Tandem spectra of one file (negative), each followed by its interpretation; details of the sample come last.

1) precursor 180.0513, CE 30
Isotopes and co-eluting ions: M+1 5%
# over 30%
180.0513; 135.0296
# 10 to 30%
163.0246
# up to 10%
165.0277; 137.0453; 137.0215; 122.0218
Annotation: Likely formula C6H7N5O2 ([M-H]-, ion C6H6N5O2-). Likely class: Imidazopyrimidines. Confidence 0.99. Eluted at 366 s.
Fragment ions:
180.0513 precursor
137.0453 C5H5N4O- (HNCO lost)
135.0296 C5H3N4O- (CH3NO lost)
Possible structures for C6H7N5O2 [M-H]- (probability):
2-imino-7-methyl-3H-purine-6,8-diol, Cn1c(=O)[nH]c2[nH]c(N)nc(=O)c21: 0.22
2-amino-9-methyl-1,7-dihydropurine-6,8-dione, Cn1c(=O)[nH]c2c(=O)[nH]c(N)nc21: 0.19
2-amino-3-methyl-7,9-dihydropurine-6,8-dione, Cn1c(N)nc(=O)c2[nH]c(=O)[nH]c21: 0.08
Cn1c(=O)[nH]c2c(N)[nH]c(=O)nc21: 0.08
2-amino-4a,5,7,8-tetrahydropteridine-4,6-dione, NC1=NC(=O)C2NC(=O)CNC2=N1: 0.04
none of these: 0.39

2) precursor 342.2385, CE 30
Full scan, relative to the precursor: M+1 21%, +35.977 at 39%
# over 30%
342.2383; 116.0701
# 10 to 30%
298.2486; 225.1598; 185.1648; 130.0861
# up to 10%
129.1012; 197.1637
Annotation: The ion is C17H32N3O4-. Confidence 1.00. Eluted at 353 s.
Fragment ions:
342.2383 precursor
298.2486 C16H32N3O2- (CO2 lost)
225.1598 C12H21N2O2-
197.1637 C11H21N2O-
185.1648 C10H21N2O-
130.0861 C6H12NO2-
129.1012 C6H13N2O-
116.0701 C5H10NO2-

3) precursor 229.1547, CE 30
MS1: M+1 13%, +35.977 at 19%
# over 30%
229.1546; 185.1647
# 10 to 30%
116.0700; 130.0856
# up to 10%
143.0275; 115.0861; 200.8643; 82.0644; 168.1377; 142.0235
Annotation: Likely formula C11H22N2O3 ([M-H]-, ion C11H21N2O3-). Confidence 0.99. Eluted at 409 s.
Fragment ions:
229.1546 precursor
185.1647 C10H21N2O- (CO2 lost)
130.0856 C6H12NO2- (C5H9NO lost)
116.0700 C5H10NO2-
115.0861 C5H11N2O-
82.0644 C5H8N-
Possible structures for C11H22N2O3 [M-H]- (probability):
Valylleucine, CC(C)CC(NC(=O)C(N)C(C)C)C(=O)O: 0.24
ValylIsoleucine, CCC(C)C(NC(=O)C(N)C(C)C)C(=O)O: 0.15
Leucylvaline, CC(C)CC(N)C(=O)NC(C(=O)O)C(C)C: 0.03
none of these: 0.58

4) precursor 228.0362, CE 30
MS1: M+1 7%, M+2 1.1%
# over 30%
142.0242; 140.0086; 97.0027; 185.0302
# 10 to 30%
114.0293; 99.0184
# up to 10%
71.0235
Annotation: Tentative composition C6H6N5O5-. Confidence 0.71. Eluted at 360 s.
Fragment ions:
185.0302 C5H5N4O4- (HNCO lost)
142.0242 C4H4N3O3- (C2H2N2O2 lost)
140.0086 C4H2N3O3- (C2H4N2O2 lost)
114.0293 C3H4N3O2-
99.0184 C3H3N2O2-
97.0027 C3HN2O2-
71.0235 C2H3N2O-

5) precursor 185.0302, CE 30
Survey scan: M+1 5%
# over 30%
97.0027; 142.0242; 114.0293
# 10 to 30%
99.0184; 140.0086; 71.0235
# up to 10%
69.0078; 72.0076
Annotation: Tentative composition C5H5N4O4-. Confidence 0.80. Eluted at 399 s.
Fragment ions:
142.0242 C4H4N3O3- (HNCO lost)
140.0086 C4H2N3O3- (CH3NO lost)
114.0293 C3H4N3O2- (C2HNO2 lost)
99.0184 C3H3N2O2- (C2H2N2O2 lost)
97.0027 C3HN2O2- (C2H4N2O2 lost)
71.0235 C2H3N2O-

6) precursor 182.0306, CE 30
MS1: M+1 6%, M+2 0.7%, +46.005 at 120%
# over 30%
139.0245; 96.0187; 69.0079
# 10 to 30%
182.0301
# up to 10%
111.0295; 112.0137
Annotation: The ion is C5H4N5O3-. Confidence 1.00. Eluted at 405 s.
Fragment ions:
182.0301 precursor
139.0245 C4H3N4O2- (HNCO lost)
112.0137 C3H2N3O2- (C2H2N2O lost)
96.0187 C3H2N3O- (C2H2N2O2 lost)
69.0079 C2HN2O-

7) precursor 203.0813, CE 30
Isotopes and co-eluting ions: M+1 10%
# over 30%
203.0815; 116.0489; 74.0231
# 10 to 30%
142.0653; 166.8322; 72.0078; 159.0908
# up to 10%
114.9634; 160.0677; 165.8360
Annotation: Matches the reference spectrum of Tryptophan. Formula C11H12N2O2, ion [M-H]-, structure C(N)(Cc1c[nH]c2ccccc12)C(=O)O. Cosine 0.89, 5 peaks. Eluted at 419 s.
Fragment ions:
203.0815 precursor
159.0908 C10H11N2- (CO2 lost)
142.0653 C10H8N- (CH3NO2 lost)
116.0489 C8H6N- (piece *c1c[nH]c2ccccc12)
74.0231 C2H4NO2- glycinate
72.0078 C2H2NO2-

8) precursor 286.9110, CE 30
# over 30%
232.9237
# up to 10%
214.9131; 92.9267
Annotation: Unassigned. Eluted at 443 s.

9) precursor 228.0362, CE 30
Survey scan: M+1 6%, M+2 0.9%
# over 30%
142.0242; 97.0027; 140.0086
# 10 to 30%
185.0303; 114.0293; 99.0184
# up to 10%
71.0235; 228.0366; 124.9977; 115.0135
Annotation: Tentative composition C6H6N5O5-. Confidence 0.71. Eluted at 400 s.
Fragment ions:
228.0366 precursor
185.0303 C5H5N4O4- (HNCO lost)
142.0242 C4H4N3O3- (C2H2N2O2 lost)
140.0086 C4H2N3O3- (C2H4N2O2 lost)
114.0293 C3H4N3O2-
99.0184 C3H3N2O2-
97.0027 C3HN2O2-
71.0235 C2H3N2O-

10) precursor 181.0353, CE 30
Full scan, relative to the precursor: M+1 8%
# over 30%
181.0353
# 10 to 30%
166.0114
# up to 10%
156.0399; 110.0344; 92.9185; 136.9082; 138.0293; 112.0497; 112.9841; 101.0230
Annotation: Likely formula C6H6N4O3 ([M-H]-, ion C6H5N4O3-). Confidence 1.00. Eluted at 393 s.
Fragment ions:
181.0353 precursor
138.0293 C5H4N3O2- (HNCO lost)
110.0344 C4H4N3O- (C2HNO2 lost)
Possible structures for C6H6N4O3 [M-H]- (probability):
7-Methyluric acid, Cn1c(=O)[nH]c2[nH]c(=O)[nH]c(=O)c21: 0.26
9-Methyluric acid, Cn1c(=O)[nH]c2c(=O)[nH]c(=O)[nH]c21: 0.14
5-methyl-3,7-dihydropurine-2,6,8-trione, CC12NC(=O)N=C1NC(=O)NC2=O: 0.05
3-methyluric acid, Cn1c(=O)[nH]c(=O)c2[nH]c(=O)[nH]c21: 0.04
none of these: 0.51

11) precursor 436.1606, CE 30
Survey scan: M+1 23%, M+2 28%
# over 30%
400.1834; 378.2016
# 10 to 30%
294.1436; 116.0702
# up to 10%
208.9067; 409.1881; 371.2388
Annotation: The ion is C19H28ClN3NaO5-. This ion alone may not settle the call. Confidence 0.97. Eluted at 421 s.
Fragment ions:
400.1834 C19H27N3NaO5- (HCl lost)
378.2016 C19H28N3O5- (ClNa lost)
116.0702 C5H10NO2-

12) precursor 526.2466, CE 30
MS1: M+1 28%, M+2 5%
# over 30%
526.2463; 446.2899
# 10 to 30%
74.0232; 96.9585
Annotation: Likely formula C26H41NO8S ([M-H]-, ion C26H40NO8S-). Confidence 0.95. Eluted at 362 s.
Fragment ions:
526.2463 precursor
446.2899 C26H40NO5- (SO3 lost)
96.9585 HO4S-
74.0232 C2H4NO2-
Possible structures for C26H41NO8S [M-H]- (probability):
CC(CCC(=O)NCC(=O)O)C1CCC2C3C(=O)CC4CC(OS(=O)(=O)O)CCC4(C)C3CCC12C (in silico): 0.11
none of these: 0.89

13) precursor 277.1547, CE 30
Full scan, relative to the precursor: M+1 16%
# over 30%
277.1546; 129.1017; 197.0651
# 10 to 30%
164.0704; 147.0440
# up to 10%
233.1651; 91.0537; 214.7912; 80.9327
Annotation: The ion is C15H21N2O3-. Confidence 1.00. Eluted at 381 s.
Fragment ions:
277.1546 precursor
233.1651 C14H21N2O- (CO2 lost)
164.0704 C9H10NO2-
147.0440 C9H7O2-
129.1017 C6H13N2O-
91.0537 C7H7-

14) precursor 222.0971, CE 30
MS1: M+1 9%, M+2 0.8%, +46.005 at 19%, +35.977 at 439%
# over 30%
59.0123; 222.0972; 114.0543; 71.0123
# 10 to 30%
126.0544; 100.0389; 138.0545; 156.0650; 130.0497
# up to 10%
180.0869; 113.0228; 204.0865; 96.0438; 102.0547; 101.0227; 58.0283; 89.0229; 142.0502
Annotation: The ion is C8H16NO6-. Likely class: Organooxygen compounds. Confidence 1.00. Eluted at 443 s.
Fragment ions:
222.0972 precursor
204.0865 C8H14NO5- (H2O lost)
180.0869 C6H14NO5- (C2H2O lost)
156.0650 C7H10NO3- (CH6O3 lost)
138.0545 C7H8NO2- (CH8O4 lost)
130.0497 C5H8NO3- (C3H8O3 lost)
126.0544 C6H8NO2- (C2H8O4 lost)
114.0543 C5H8NO2-
113.0228 C5H5O3-
102.0547 C4H8NO2-
101.0227 C4H5O3-
100.0389 C4H6NO2-
96.0438 C5H6NO-
89.0229 C3H5O3-
71.0123 C3H3O2-
59.0123 C2H3O2-
58.0283 C2H4NO-

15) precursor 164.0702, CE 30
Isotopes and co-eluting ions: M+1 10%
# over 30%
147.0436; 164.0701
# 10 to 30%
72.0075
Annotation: C9H11NO2, seen as [M-H]-; assigned to Phenylalanine, NC(Cc1ccccc1)C(=O)O. Confidence 0.97. Eluted at 420 s.
Fragment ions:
164.0701 precursor
147.0436 C9H7O2- (NH3 lost)
72.0075 C2H2NO2- (C7H8 lost)
Possible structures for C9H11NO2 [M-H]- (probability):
Phenylalanine, NC(Cc1ccccc1)C(=O)O: 0.97
none of these: 0.03

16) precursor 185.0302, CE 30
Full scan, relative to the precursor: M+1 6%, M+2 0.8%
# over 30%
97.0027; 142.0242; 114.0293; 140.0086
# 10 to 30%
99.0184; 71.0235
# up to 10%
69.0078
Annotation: Tentative composition C5H5N4O4-. Confidence 0.80. Eluted at 360 s.
Fragment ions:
142.0242 C4H4N3O3- (HNCO lost)
140.0086 C4H2N3O3- (CH3NO lost)
114.0293 C3H4N3O2- (C2HNO2 lost)
99.0184 C3H3N2O2- (C2H2N2O2 lost)
97.0027 C3HN2O2- (C2H4N2O2 lost)
71.0235 C2H3N2O-
69.0078 C2HN2O-

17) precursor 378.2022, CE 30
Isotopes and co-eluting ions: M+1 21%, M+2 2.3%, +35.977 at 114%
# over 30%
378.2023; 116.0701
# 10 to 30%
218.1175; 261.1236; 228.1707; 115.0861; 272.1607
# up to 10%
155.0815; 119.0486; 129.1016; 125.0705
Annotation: The ion is C19H28N3O5-. Confidence 1.00. Eluted at 419 s.
Fragment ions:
378.2023 precursor
261.1236 C14H17N2O3-
218.1175 C13H16NO2-
155.0815 C7H11N2O2-
129.1016 C6H13N2O-
125.0705 C6H9N2O-
119.0486 C8H7O-
116.0701 C5H10NO2-
115.0861 C5H11N2O-

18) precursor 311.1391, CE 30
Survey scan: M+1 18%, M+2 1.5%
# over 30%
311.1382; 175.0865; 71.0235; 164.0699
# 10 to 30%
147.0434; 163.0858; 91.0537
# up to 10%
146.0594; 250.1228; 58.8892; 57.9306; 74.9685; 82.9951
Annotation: The ion is C18H19N2O3-. Confidence 1.00. Eluted at 354 s.
Fragment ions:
311.1382 precursor
250.1228 C17H16NO- (CH3NO2 lost)
175.0865 C10H11N2O-
164.0699 C9H10NO2-
163.0858 C9H11N2O-
147.0434 C9H7O2-
146.0594 C9H8NO-
91.0537 C7H7-
71.0235 C2H3N2O-

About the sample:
Species: Homo sapiens
Acquired on: Thermo Q Exactive Plus Orbitrap
Material: jejunum lumen supernatant
Time: time point 19
Method: HILIC, negative mode
Sample: factor: Time point 19
Project: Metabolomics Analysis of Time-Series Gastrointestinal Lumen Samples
